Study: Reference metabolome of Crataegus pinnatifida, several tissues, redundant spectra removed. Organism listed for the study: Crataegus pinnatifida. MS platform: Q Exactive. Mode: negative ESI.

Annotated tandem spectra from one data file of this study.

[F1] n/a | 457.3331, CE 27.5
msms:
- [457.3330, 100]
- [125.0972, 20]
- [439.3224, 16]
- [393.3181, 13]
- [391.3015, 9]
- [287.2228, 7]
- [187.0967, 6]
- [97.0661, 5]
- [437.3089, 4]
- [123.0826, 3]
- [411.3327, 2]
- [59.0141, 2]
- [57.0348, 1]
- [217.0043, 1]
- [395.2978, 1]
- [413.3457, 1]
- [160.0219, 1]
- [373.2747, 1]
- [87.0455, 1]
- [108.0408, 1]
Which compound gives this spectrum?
Composition C29H45O4-; not identified further. Confidence 1.00.
Assigned peaks: m/z 457.3330 C29H45O4- precursor; m/z 439.3224 C29H43O3- (loss of H2O); m/z 391.3015 C28H39O- (loss of CH6O3); m/z 373.2747 C24H37O3- (loss of C5H8O); m/z 287.2228 C16H31O4-; m/z 125.0972 C8H13O-; m/z 123.0826 C8H11O-; m/z 97.0661 C6H9O-; m/z 59.0141 C2H3O2-; m/z 57.0348 C3H5O-

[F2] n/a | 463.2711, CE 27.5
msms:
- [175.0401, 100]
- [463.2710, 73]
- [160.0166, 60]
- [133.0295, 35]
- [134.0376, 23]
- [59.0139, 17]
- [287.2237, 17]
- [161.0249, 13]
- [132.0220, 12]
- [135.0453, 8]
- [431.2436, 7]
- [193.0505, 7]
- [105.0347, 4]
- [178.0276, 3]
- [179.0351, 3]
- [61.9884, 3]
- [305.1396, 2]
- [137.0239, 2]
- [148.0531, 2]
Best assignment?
C26H39O7-; most likely C26H40O7 as [M-H]-. No structure assigned. Class: Cinnamic acids and derivatives. Confidence 0.99.
Assigned peaks: m/z 463.2710 C26H39O7- precursor; m/z 431.2436 C25H35O6- (loss of CH4O); m/z 287.2237 C16H31O4-; m/z 193.0505 C10H9O4-; m/z 175.0401 C10H7O3-; m/z 161.0249 C9H5O3-; m/z 135.0453 C8H7O2-; m/z 134.0376 C8H6O2-•; m/z 133.0295 C8H5O2-; m/z 59.0139 C2H3O2-

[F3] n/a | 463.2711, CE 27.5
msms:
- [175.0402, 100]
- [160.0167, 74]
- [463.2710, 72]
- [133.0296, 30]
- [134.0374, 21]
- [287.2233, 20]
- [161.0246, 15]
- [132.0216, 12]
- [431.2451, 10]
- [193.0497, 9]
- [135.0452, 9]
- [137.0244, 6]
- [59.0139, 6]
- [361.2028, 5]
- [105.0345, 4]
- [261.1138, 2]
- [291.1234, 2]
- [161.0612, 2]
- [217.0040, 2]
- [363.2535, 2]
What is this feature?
Composition C26H39O7-; not identified further. Class: Cinnamic acids and derivatives. Confidence 1.00.
Assigned peaks: m/z 463.2710 C26H39O7- precursor; m/z 431.2451 C25H35O6- (loss of CH4O); m/z 361.2028 C21H29O5-; m/z 287.2233 C16H31O4-; m/z 175.0402 C10H7O3-; m/z 161.0246 C9H5O3-; m/z 137.0244 C7H5O3-; m/z 135.0452 C8H7O2-; m/z 134.0374 C8H6O2-•; m/z 133.0296 C8H5O2-; m/z 105.0345 C7H5O-; m/z 59.0139 C2H3O2-

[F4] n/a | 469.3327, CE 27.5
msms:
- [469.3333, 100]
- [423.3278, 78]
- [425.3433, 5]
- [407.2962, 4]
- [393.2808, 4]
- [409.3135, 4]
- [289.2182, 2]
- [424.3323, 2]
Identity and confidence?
Composition C30H45O4-; not identified further. Class: Prenol lipids. Confidence 1.00.
Assigned peaks: m/z 469.3333 C30H45O4- precursor; m/z 425.3433 C29H45O2- (loss of CO2); m/z 423.3278 C29H43O2- (loss of CH2O2); m/z 407.2962 C28H39O2- (loss of C2H6O2); m/z 393.2808 C27H37O2- (loss of C3H8O2)

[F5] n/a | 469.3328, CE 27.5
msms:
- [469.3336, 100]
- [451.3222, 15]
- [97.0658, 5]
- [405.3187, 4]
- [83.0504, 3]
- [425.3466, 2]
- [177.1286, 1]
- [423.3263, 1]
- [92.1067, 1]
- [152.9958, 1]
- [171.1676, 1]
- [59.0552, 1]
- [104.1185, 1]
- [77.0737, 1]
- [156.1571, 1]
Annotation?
Composition C30H45O4-; not identified further. Confidence 1.00.
Assigned peaks: m/z 469.3336 C30H45O4- precursor; m/z 451.3222 C30H43O3- (loss of H2O); m/z 423.3263 C29H43O2- (loss of CH2O2); m/z 177.1286 C12H17O-; m/z 97.0658 C6H9O-; m/z 83.0504 C5H7O-

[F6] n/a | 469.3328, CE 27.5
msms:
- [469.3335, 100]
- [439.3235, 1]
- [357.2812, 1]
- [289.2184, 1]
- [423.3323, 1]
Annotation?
Composition C30H45O4-; not identified further. Confidence 0.99.
Assigned peaks: m/z 469.3335 C30H45O4- precursor; m/z 439.3235 C29H43O3- (loss of CH2O); m/z 357.2812 C24H37O2-; m/z 289.2184 C19H29O2-

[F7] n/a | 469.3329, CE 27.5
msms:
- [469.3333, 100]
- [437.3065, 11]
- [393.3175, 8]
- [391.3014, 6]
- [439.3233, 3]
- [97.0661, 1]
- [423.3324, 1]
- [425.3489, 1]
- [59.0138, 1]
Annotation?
Composition C30H45O4-; not identified further. Confidence 1.00.
Assigned peaks: m/z 469.3333 C30H45O4- precursor; m/z 439.3233 C29H43O3- (loss of CH2O); m/z 437.3065 C29H41O3- (loss of CH4O); m/z 393.3175 C28H41O- (loss of C2H4O3); m/z 391.3014 C28H39O- (loss of C2H6O3); m/z 97.0661 C6H9O-; m/z 59.0138 C2H3O2-

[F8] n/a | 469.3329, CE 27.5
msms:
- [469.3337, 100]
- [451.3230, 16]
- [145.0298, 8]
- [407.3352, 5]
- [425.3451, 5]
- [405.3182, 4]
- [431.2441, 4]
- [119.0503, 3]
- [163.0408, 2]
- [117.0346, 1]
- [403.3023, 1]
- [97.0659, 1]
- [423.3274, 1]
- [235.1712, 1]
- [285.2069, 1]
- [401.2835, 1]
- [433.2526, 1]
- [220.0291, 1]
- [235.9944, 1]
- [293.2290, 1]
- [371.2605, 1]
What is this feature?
Composition C30H45O4-; not identified further. Confidence 1.00.
Assigned peaks: m/z 469.3337 C30H45O4- precursor; m/z 451.3230 C30H43O3- (loss of H2O); m/z 423.3274 C29H43O2- (loss of CH2O2); m/z 403.3023 C29H39O- (loss of CH6O3); m/z 163.0408 C9H7O3-; m/z 145.0298 C9H5O2-; m/z 119.0503 C8H7O-; m/z 117.0346 C8H5O-; m/z 97.0659 C6H9O-

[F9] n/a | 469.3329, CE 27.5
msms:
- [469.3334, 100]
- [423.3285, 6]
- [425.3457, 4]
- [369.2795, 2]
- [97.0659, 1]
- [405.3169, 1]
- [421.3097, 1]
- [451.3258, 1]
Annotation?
Composition C30H45O4-; not identified further. Class: Prenol lipids. Confidence 0.98.
Assigned peaks: m/z 469.3334 C30H45O4- precursor; m/z 423.3285 C29H43O2- (loss of CH2O2); m/z 405.3169 C29H41O- (loss of CH2O2 + H2O); m/z 369.2795 C25H37O2-; m/z 97.0659 C6H9O-

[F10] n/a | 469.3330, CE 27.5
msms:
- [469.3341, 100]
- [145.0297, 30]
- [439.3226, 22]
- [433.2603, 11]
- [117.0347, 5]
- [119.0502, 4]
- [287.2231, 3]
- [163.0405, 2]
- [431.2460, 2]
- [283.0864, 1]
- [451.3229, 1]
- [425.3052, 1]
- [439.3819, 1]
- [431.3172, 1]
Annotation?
Composition C30H45O4-; not identified further. Confidence 0.96.
Assigned peaks: m/z 469.3341 C30H45O4- precursor; m/z 439.3226 C29H43O3- (loss of CH2O); m/z 287.2231 C16H31O4-; m/z 163.0405 C9H7O3-; m/z 145.0297 C9H5O2-; m/z 119.0502 C8H7O-; m/z 117.0347 C8H5O-

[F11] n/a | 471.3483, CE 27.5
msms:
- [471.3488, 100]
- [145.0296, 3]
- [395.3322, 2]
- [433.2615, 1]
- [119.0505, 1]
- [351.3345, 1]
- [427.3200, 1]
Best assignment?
Composition C30H47O4-; not identified further. Confidence 0.94.
Assigned peaks: m/z 471.3488 C30H47O4- precursor; m/z 395.3322 C28H43O- (loss of C2H4O3); m/z 145.0296 C9H5O2-; m/z 119.0505 C8H7O-

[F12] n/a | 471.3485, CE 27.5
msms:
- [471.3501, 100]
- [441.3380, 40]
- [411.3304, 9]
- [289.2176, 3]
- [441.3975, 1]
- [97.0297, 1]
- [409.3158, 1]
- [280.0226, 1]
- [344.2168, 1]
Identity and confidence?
Composition C30H47O4-; not identified further. Confidence 1.00.
Assigned peaks: m/z 471.3501 C30H47O4- precursor; m/z 441.3380 C29H45O3- (loss of CH2O); m/z 289.2176 C19H29O2-
